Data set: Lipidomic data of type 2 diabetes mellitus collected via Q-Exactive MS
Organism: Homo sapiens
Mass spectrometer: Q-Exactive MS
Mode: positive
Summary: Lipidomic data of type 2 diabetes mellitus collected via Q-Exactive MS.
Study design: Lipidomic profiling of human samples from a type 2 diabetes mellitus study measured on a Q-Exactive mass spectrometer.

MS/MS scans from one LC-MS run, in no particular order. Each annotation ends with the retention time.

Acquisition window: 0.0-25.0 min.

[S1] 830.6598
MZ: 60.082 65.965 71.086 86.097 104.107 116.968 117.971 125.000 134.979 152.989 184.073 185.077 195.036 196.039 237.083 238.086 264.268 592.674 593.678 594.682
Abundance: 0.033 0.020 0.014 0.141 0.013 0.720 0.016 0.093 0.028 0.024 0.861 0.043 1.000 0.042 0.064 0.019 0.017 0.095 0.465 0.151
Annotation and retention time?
Lipid: PC 39:1 (C47H92NO8P, [M+H]+). Retention time: 16.9 min.
Peaks:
m/z 86.097 C5H12N+
m/z 125.000 C2H6O4P+
m/z 184.073 C5H15NO4P+

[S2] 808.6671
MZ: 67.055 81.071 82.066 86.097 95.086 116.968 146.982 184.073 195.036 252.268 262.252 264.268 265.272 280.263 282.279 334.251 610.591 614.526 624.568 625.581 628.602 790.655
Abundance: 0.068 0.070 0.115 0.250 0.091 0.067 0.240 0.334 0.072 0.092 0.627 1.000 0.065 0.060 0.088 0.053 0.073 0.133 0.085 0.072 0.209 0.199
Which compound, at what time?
Fragments are those of a hexosylceramide. Mass fits HexCer 42:3;O2, C48H89NO8, as [M+H]+. Sum composition; the individual chains are not resolved. Retention time: 15.6 min.
Peaks:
m/z 67.055 C5H7+
m/z 81.071 C6H9+
m/z 82.066 C5H8N+
m/z 95.086 C7H11+

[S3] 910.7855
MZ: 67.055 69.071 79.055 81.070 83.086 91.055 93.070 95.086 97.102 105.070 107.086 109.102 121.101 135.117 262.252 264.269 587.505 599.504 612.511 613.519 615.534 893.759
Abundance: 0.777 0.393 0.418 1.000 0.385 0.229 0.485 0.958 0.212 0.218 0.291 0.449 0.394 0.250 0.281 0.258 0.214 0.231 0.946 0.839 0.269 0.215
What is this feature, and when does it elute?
The ion is C58H104NO6+. Class: Glycerolipids. Retention time: 18.2 min.
Peaks:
m/z 67.055 C5H7+
m/z 69.071 C5H9+
m/z 79.055 C6H7+
m/z 81.070 C6H9+
m/z 83.086 C6H11+
m/z 91.055 C7H7+
m/z 93.070 C7H9+
m/z 95.086 C7H11+
m/z 97.102 C7H13+
m/z 105.070 C8H9+
m/z 107.086 C8H11+
m/z 109.102 C8H13+
m/z 121.101 C9H13+
m/z 135.117 C10H15+
m/z 264.269 C18H34N+
m/z 587.505 C38H67O4+
m/z 599.504 C39H67O4+
m/z 612.511 C40H68O4+•
m/z 615.534 C40H71O4+
m/z 893.759 C58H101O6+ (NH3 lost)

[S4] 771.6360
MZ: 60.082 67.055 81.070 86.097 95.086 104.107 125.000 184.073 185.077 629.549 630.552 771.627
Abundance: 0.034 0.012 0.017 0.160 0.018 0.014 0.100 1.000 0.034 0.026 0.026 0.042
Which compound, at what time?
SM 39:2;O2, C44H87N2O6P, [M+H]+; sphingomyelin by its class-specific fragments. Retention time: 15.0 min.
Peaks:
m/z 86.097 C5H12N+
m/z 125.000 C2H6O4P+
m/z 184.073 C5H15NO4P+

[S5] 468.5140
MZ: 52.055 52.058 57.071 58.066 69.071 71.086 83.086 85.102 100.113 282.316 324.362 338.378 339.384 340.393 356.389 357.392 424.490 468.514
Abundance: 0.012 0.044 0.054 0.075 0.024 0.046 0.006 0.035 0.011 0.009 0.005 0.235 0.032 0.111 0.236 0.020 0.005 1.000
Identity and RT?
C31H66NO+; most likely C31H66NO as [M]+. No structure assigned. Retention time: 18.4 min.
Peaks:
m/z 57.071 C4H9+
m/z 58.066 C3H8N+
m/z 69.071 C5H9+
m/z 71.086 C5H11+
m/z 85.102 C6H13+
m/z 100.113 C6H14N+
m/z 356.389 C23H50NO+ (C8H16 lost)
m/z 468.514 C31H66NO+ precursor

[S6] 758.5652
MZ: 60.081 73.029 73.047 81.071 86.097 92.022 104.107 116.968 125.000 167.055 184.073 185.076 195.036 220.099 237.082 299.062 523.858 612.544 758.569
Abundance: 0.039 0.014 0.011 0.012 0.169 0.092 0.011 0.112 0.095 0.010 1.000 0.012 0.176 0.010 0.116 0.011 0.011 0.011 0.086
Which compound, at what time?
C42H81NO8P+; most likely C42H80NO8P as [M+H]+. No structure assigned. Class: Glycerophospholipids. Retention time: 18.3 min.
Peaks:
m/z 86.097 C5H12N+
m/z 125.000 C2H6O4P+
m/z 184.073 C5H15NO4P+
m/z 758.569 C42H81NO8P+ precursor

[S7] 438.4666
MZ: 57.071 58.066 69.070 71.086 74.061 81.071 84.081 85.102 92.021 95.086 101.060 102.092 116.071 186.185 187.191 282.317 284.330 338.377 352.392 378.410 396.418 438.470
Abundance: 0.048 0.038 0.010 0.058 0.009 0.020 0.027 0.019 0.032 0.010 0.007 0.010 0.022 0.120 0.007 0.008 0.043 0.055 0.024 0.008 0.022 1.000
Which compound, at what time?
The ion is C29H60NO+. Retention time: 15.6 min.
Peaks:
m/z 57.071 C4H9+
m/z 58.066 C3H8N+
m/z 69.070 C5H9+
m/z 71.086 C5H11+
m/z 74.061 C3H8NO+
m/z 81.071 C6H9+
m/z 84.081 C5H10N+
m/z 85.102 C6H13+
m/z 95.086 C7H11+
m/z 102.092 C5H12NO+
m/z 186.185 C11H24NO+
m/z 282.317 C19H40N+ (C10H20O lost)
m/z 378.410 C26H52N+ (C3H8O lost)
m/z 438.470 C29H60NO+ precursor

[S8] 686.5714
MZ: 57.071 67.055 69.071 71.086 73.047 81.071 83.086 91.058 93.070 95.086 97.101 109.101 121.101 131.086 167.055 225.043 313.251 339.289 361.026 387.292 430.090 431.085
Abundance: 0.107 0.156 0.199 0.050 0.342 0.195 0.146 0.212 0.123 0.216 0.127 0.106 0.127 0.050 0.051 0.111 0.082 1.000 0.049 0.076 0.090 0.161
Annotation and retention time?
Ion formula probably C43H76NO5+. Retention time: 15.6 min.
Peaks:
m/z 57.071 C4H9+
m/z 67.055 C5H7+
m/z 69.071 C5H9+
m/z 71.086 C5H11+
m/z 81.071 C6H9+
m/z 83.086 C6H11+
m/z 93.070 C7H9+
m/z 95.086 C7H11+
m/z 97.101 C7H13+
m/z 109.101 C8H13+
m/z 121.101 C9H13+
m/z 131.086 C10H11+
m/z 339.289 C21H39O3+

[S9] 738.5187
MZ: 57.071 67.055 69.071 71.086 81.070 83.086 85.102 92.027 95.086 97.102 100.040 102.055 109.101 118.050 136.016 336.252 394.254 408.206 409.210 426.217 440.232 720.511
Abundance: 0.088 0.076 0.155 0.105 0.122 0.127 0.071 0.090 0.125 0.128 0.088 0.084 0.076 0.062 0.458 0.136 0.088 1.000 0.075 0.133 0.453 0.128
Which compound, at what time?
Formula C40H64FN9O3 ([M+H]+), rings plus double bonds: 13. No structure assigned. Retention time: 16.1 min.
Peaks:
m/z 57.071 C4H9+
m/z 67.055 C5H7+
m/z 69.071 C5H9+
m/z 71.086 C5H11+
m/z 81.070 C6H9+
m/z 83.086 C6H11+
m/z 85.102 C6H13+
m/z 95.086 C7H11+
m/z 97.102 C7H13+
m/z 100.040 C4H6NO2+
m/z 102.055 C4H8NO2+
m/z 109.101 C8H13+
m/z 118.050 C4H8NO3+
m/z 408.206 C20H23FN9+
m/z 426.217 C20H25FN9O+
m/z 440.232 C21H27FN9O+
m/z 720.511 C40H63FN9O2+ (H2O lost)

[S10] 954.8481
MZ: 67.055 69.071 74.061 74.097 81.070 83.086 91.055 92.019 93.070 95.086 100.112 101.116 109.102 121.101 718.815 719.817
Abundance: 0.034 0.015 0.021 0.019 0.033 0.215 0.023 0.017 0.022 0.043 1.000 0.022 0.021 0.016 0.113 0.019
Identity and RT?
The ion is C61H112NO6+. Class: Glycerolipids. Retention time: 18.4 min.
Peaks:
m/z 83.086 C6H11+
m/z 95.086 C7H11+

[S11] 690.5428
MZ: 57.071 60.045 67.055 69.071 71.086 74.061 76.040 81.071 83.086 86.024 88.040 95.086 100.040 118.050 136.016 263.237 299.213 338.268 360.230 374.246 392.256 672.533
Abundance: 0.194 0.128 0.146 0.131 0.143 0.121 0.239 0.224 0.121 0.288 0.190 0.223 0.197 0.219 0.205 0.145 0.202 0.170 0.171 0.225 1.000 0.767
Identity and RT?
Best formula C38H76NO7P as [M+H]+; not identified further. Retention time: 16.4 min.
Peaks:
m/z 57.071 C4H9+
m/z 60.045 C2H6NO+
m/z 67.055 C5H7+
m/z 69.071 C5H9+
m/z 71.086 C5H11+
m/z 74.061 C3H8NO+
m/z 76.040 C2H6NO2+
m/z 81.071 C6H9+
m/z 83.086 C6H11+
m/z 86.024 C3H4NO2+
m/z 88.040 C3H6NO2+
m/z 95.086 C7H11+
m/z 100.040 C4H6NO2+
m/z 118.050 C4H8NO3+
m/z 136.016 C3H7NO3P+
m/z 263.237 C18H31O+
m/z 360.230 C18H35NO4P+
m/z 374.246 C19H37NO4P+
m/z 392.256 C19H39NO5P+
m/z 672.533 C38H75NO6P+ (H2O lost)

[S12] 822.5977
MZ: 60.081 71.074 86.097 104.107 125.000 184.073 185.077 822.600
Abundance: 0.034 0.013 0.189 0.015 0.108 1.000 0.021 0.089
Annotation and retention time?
The ion is C45H86NNaO8P+. Class: Glycerophospholipids. This ion alone may not settle the call. Retention time: 14.4 min.
Peaks:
m/z 86.097 C5H12N+
m/z 822.600 C45H86NNaO8P+ precursor

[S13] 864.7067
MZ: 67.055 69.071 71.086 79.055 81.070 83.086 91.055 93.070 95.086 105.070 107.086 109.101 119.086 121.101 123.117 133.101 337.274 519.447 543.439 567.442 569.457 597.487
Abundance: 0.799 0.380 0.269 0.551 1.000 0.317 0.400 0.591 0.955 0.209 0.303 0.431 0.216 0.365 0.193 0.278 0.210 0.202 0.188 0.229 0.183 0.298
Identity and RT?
The ion is C55H94NO6+. Class: Glycerolipids. Retention time: 17.2 min.
Peaks:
m/z 67.055 C5H7+
m/z 69.071 C5H9+
m/z 71.086 C5H11+
m/z 79.055 C6H7+
m/z 81.070 C6H9+
m/z 83.086 C6H11+
m/z 91.055 C7H7+
m/z 93.070 C7H9+
m/z 95.086 C7H11+
m/z 105.070 C8H9+
m/z 107.086 C8H11+
m/z 109.101 C8H13+
m/z 119.086 C9H11+
m/z 121.101 C9H13+
m/z 123.117 C9H15+
m/z 133.101 C10H13+
m/z 337.274 C21H37O3+
m/z 519.447 C36H57NO+•
m/z 567.442 C37H59O4+
m/z 569.457 C37H61O4+

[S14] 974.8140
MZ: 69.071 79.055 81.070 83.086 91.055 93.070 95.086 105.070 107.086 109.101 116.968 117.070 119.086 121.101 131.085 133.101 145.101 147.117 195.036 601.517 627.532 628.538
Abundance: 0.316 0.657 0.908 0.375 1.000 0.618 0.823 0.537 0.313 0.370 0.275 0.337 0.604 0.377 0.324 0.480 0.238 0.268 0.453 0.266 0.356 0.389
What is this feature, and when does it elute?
The ion is C63H108NO6+. Class: Glycerolipids. Retention time: 18.3 min.
Peaks:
m/z 69.071 C5H9+
m/z 79.055 C6H7+
m/z 81.070 C6H9+
m/z 83.086 C6H11+
m/z 91.055 C7H7+
m/z 93.070 C7H9+
m/z 95.086 C7H11+
m/z 105.070 C8H9+
m/z 107.086 C8H11+
m/z 109.101 C8H13+
m/z 117.070 C9H9+
m/z 119.086 C9H11+
m/z 121.101 C9H13+
m/z 131.085 C10H11+
m/z 133.101 C10H13+
m/z 145.101 C11H13+
m/z 147.117 C11H15+

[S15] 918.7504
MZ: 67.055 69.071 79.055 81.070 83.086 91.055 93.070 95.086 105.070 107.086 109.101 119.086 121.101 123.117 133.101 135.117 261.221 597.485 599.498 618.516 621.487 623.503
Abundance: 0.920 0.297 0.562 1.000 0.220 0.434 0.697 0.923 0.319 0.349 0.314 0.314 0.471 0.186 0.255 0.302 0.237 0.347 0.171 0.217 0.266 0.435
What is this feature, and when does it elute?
C59H100NO6+; most likely C59H96O6 as [M+NH4]+. No structure assigned. Class: Glycerolipids. Retention time: 17.5 min.
Peaks:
m/z 67.055 C5H7+
m/z 69.071 C5H9+
m/z 79.055 C6H7+
m/z 81.070 C6H9+
m/z 83.086 C6H11+
m/z 91.055 C7H7+
m/z 93.070 C7H9+
m/z 95.086 C7H11+
m/z 105.070 C8H9+
m/z 107.086 C8H11+
m/z 109.101 C8H13+
m/z 119.086 C9H11+
m/z 121.101 C9H13+
m/z 123.117 C9H15+
m/z 133.101 C10H13+
m/z 135.117 C10H15+

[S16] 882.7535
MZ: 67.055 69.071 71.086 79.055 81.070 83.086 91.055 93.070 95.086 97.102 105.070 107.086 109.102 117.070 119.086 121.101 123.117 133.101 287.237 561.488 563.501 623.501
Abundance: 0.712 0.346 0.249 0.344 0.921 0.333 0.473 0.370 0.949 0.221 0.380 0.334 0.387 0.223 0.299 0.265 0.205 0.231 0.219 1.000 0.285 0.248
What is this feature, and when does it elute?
Ion formula probably C56H100NO6+. Retention time: 18.0 min.
Peaks:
m/z 67.055 C5H7+
m/z 69.071 C5H9+
m/z 71.086 C5H11+
m/z 79.055 C6H7+
m/z 81.070 C6H9+
m/z 83.086 C6H11+
m/z 91.055 C7H7+
m/z 93.070 C7H9+
m/z 95.086 C7H11+
m/z 97.102 C7H13+
m/z 105.070 C8H9+
m/z 107.086 C8H11+
m/z 109.102 C8H13+
m/z 117.070 C9H9+
m/z 119.086 C9H11+
m/z 121.101 C9H13+
m/z 123.117 C9H15+
m/z 133.101 C10H13+
m/z 561.488 C36H65O4+

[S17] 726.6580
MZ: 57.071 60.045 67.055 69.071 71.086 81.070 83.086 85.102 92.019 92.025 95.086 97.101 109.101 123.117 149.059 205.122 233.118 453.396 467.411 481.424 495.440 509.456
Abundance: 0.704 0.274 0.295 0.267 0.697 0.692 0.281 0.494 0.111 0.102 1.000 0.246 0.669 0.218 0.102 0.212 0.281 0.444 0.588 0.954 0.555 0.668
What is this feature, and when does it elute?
The ion is C44H88NO6+. Class: Glycerolipids. Retention time: 17.7 min.
Peaks:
m/z 57.071 C4H9+
m/z 67.055 C5H7+
m/z 69.071 C5H9+
m/z 71.086 C5H11+
m/z 81.070 C6H9+
m/z 83.086 C6H11+
m/z 85.102 C6H13+
m/z 95.086 C7H11+
m/z 97.101 C7H13+
m/z 109.101 C8H13+
m/z 123.117 C9H15+
m/z 149.059 C9H9O2+
m/z 205.122 C13H17O2+
m/z 233.118 C14H17O3+
m/z 453.396 C28H53O4+
m/z 467.411 C29H55O4+
m/z 509.456 C32H61O4+

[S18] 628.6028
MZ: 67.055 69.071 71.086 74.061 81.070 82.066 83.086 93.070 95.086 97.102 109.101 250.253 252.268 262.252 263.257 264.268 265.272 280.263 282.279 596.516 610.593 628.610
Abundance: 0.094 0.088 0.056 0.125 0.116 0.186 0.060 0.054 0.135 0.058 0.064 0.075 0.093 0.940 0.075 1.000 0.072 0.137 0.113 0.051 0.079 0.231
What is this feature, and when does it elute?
[M+H-H2O]+ of Cer 42:3;O2, C42H79NO3 (rule-based lipid annotation). Retention time: 16.1 min.
Peaks:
m/z 67.055 C5H7+
m/z 69.071 C5H9+
m/z 71.086 C5H11+
m/z 74.061 C3H8NO+
m/z 81.070 C6H9+
m/z 82.066 C5H8N+
m/z 83.086 C6H11+
m/z 93.070 C7H9+
m/z 95.086 C7H11+
m/z 97.102 C7H13+
m/z 109.101 C8H13+
m/z 250.253 C17H32N+
m/z 610.593 C42H76NO+ (H2O lost)
m/z 628.610 C42H78NO2+ precursor

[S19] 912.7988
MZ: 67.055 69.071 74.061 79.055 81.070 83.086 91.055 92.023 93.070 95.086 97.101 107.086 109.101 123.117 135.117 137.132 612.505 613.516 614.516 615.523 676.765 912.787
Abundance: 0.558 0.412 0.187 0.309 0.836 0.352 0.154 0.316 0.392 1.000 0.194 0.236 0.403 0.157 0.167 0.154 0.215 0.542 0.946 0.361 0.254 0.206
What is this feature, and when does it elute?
The ion is C58H106NO6+. Class: Glycerolipids. Retention time: 18.2 min.
Peaks:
m/z 67.055 C5H7+
m/z 69.071 C5H9+
m/z 79.055 C6H7+
m/z 81.070 C6H9+
m/z 83.086 C6H11+
m/z 91.055 C7H7+
m/z 93.070 C7H9+
m/z 95.086 C7H11+
m/z 97.101 C7H13+
m/z 107.086 C8H11+
m/z 109.101 C8H13+
m/z 123.117 C9H15+
m/z 135.117 C10H15+
m/z 137.132 C10H17+
m/z 614.516 C39H68NO4+
m/z 615.523 C39H69NO4+•
